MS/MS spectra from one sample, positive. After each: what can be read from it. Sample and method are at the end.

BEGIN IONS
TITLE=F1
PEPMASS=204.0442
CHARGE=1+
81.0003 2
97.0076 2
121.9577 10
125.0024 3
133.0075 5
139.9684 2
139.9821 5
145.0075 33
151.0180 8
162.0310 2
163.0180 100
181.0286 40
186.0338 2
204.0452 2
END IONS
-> Not annotated. Retention time: 186 s.

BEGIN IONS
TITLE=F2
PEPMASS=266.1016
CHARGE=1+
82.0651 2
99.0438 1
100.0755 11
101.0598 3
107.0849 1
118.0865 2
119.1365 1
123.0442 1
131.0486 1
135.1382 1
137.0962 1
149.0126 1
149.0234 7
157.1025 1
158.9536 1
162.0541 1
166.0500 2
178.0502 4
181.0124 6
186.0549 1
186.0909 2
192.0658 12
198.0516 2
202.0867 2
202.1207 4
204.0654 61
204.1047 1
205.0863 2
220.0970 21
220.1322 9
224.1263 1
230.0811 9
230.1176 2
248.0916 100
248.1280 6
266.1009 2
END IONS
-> Likely formula C13H15NO5 ([M+H]+, ion C13H16NO5+). Retention time: 186 s.
Possible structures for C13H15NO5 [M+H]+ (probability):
  Meyeroguilline A, O=C(O)CCCCN1Cc2c(O)cc(O)cc2C1=O: 10%
  other: 90%
Peak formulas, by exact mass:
  100.0755 C5H10NO+
  149.0234 C8H5O3+
  178.0502 C9H8NO3+ (C4H8O2 lost)
  181.0124 C8H5O5+ (C5H11N lost)
  192.0658 C10H10NO3+ (C3H6O2 lost)
  204.0654 C11H10NO3+ (C2H6O2 lost)
  220.0970 C12H14NO3+ (CH2O2 lost)
  230.0811 C13H12NO3+ (2 H2O lost)
  248.0916 C13H14NO4+ (H2O lost)
  266.1009 C13H16NO5+ precursor

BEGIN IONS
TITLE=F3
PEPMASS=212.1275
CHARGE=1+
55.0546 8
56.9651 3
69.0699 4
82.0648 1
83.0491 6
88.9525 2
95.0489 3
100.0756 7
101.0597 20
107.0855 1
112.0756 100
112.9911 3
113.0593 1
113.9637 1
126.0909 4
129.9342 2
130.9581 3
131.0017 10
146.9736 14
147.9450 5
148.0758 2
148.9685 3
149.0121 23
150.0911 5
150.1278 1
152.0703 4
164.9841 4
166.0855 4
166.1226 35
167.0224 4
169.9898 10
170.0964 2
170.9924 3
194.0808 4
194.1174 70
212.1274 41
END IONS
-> The ion is C11H18NO3+. Retention time: 187 s.
Peak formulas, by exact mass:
  55.0546 C4H7+
  69.0699 C5H9+
  83.0491 C5H7O+
  100.0756 C5H10NO+
  101.0597 C5H9O2+
  112.0756 C6H10NO+
  126.0909 C7H12NO+ (C4H6O2 lost)
  150.0911 C9H12NO+ (C2H6O2 lost)
  152.0703 C8H10NO2+ (C3H8O lost)
  166.0855 C9H12NO2+ (C2H6O lost)
  166.1226 C10H16NO+ (CH2O2 lost)
  194.1174 C11H16NO2+ (H2O lost)
  212.1274 C11H18NO3+ precursor

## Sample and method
Organism or sample type: Ovis aries
Instrument: Q Exactive
Preparation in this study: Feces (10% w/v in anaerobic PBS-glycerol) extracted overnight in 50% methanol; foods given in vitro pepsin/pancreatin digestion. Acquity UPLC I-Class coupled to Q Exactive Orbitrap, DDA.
Material: feces
Method: LC-MS/MS, Q Exactive, DDA
Extract: 50% methanol
Data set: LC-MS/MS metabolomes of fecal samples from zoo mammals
